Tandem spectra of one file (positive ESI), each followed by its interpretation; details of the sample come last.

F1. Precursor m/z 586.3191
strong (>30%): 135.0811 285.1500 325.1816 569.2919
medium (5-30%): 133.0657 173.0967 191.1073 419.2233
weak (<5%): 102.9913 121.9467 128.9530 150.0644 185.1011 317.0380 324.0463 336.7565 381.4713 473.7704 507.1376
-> The ion is C36H44NO6+. Class: Benzene and substituted derivatives. Observed at 5.3 min.
Fragment ions: 569.2919 C36H41O6+ loss of NH3; 419.2233 C27H31O4+; 325.1816 C21H25O3+; 285.1500 C18H21O3+; 191.1073 C12H15O2+; 173.0967 C12H13O+; 135.0811 C9H11O+; 133.0657 C9H9O+

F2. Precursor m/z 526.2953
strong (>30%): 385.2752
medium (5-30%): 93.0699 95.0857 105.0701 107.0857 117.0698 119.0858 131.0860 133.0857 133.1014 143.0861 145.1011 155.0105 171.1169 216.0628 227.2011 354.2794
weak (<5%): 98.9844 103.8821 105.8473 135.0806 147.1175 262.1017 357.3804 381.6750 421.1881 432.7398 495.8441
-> lysophosphatidylethanolamine; LPE 22:6; C27H44NO7P; [M+H]+. Observed at 6.9 min.
Fragment ions: 385.2752 C25H37O3+; 227.2011 C14H27O2+; 171.1169 C13H15+; 155.0105 C3H8O5P+; 145.1011 C11H13+; 143.0861 C11H11+; 135.0806 C9H11O+; 133.1014 C10H13+; 131.0860 C10H11+; 119.0858 C9H11+; 117.0698 C9H9+; 107.0857 C8H11+; 105.0701 C8H9+; 98.9844 H4O4P+; 95.0857 C7H11+; 93.0699 C7H9+

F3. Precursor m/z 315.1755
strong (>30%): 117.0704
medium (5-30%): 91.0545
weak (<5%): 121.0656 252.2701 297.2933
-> Formula only (level 4): ion C23H23O+; adduct uncertain. Observed at 7.1 min.
Fragment ions: 117.0704 C9H9+; 91.0545 C7H7+

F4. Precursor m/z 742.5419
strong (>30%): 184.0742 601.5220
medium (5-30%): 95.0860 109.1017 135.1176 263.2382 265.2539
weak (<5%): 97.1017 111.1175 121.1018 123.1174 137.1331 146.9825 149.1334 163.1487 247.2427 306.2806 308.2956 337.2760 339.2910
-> The ion is C41H77NO8P+. Class: Glycerophospholipids. Observed at 19.7 min.
Fragment ions: 601.5220 C39H69O4+; 306.2806 C20H36NO+; 265.2539 C18H33O+; 263.2382 C18H31O+; 184.0742 C5H15NO4P+; 135.1176 C10H15+; 123.1174 C9H15+; 121.1018 C9H13+; 109.1017 C8H13+; 95.0860 C7H11+

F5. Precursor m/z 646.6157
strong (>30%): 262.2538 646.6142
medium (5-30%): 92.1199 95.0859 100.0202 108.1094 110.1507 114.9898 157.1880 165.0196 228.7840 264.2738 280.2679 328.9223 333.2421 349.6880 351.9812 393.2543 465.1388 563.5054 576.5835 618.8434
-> [M+H]+ of Cer 42:3;O2, C42H79NO3. Observed at 23.8 min.
Fragment ions: 646.6142 precursor; 262.2538 C18H32N+; 95.0859 C7H11+

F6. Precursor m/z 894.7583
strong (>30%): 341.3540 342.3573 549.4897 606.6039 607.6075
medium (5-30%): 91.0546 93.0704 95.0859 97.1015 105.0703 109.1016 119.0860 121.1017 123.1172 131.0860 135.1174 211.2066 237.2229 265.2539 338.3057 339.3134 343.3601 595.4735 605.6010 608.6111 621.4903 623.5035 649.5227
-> The ion is C57H100NO6+. Class: Glycerolipids. Observed at 27.0 min.
Fragment ions: 649.5227 C43H69O4+; 621.4903 C41H65O4+; 595.4735 C39H63O4+; 549.4897 C35H65O4+; 338.3057 C21H40NO2+; 265.2539 C18H33O+; 237.2229 C16H29O+; 211.2066 C14H27O+; 135.1174 C10H15+; 131.0860 C10H11+; 123.1172 C9H15+; 121.1017 C9H13+; 119.0860 C9H11+; 109.1016 C8H13+; 105.0703 C8H9+; 97.1015 C7H13+; 95.0859 C7H11+; 93.0704 C7H9+; 91.0546 C7H7+

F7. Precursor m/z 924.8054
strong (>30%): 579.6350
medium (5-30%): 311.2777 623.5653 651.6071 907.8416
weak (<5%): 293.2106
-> The ion is C59H106NO6+. Class: Glycerolipids. Observed at 28.0 min.
Fragment ions: 623.5653 C39H75O5+

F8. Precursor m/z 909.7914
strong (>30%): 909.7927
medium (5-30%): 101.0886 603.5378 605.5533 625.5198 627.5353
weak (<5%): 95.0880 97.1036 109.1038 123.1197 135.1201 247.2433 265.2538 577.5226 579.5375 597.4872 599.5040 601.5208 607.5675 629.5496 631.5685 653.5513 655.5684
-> Ion C57H106NaO6+, likely [M+Na]+ of C57H106O6; structure open. Class: Glycerolipids. Observed at 28.8 min.
Fragment ions: 909.7927 precursor; 653.5513 C41H74NaO4+; 629.5496 C39H74NaO4+; 625.5198 C39H70NaO4+; 603.5378 C39H71O4+; 597.4872 C37H66NaO4+; 577.5226 C37H69O4+; 265.2538 C18H33O+; 247.2433 C18H31+

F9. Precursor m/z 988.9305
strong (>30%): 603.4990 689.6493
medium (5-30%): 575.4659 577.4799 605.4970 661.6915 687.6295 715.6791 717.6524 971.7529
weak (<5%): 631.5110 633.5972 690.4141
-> Tentative composition C63H122NO6+. Observed at 30.0 min.
Fragment ions: 689.6493 C45H85O4+; 687.6295 C45H83O4+; 661.6915 C45H89O2+

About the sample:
Sample origin: Homo sapiens
MS platform: LTQ Orbitrap Velos
Study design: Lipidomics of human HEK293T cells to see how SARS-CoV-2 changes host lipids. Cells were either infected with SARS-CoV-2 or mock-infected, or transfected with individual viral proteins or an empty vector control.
This injection: treatment: viral protein NSP11 plasmid; time: 48 h; strain: HEK293T; material: cells
Data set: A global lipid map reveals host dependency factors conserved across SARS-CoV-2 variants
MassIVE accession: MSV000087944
